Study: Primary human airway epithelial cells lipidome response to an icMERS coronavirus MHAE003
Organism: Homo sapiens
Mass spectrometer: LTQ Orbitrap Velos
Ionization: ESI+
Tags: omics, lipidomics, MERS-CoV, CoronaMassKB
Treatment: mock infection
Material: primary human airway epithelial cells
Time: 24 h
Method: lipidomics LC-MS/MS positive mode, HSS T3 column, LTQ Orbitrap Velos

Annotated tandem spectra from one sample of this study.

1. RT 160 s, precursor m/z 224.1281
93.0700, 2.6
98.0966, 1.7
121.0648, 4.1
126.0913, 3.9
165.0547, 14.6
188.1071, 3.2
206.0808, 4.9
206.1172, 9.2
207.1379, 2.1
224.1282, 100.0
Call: Composition C12H18NO3+; not identified further. Confidence 0.99.
Peak formulas, by exact mass: m/z 224.1282 C12H18NO3+ (precursor); m/z 206.1172 C12H16NO2+; m/z 188.1071 C12H14NO+; m/z 165.0547 C9H9O3+; m/z 126.0913 C7H12NO+; m/z 121.0648 C8H9O+; m/z 98.0966 C6H12N+; m/z 93.0700 C7H9+

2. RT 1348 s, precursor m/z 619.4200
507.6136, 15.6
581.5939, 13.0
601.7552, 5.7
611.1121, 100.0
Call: Unassigned.
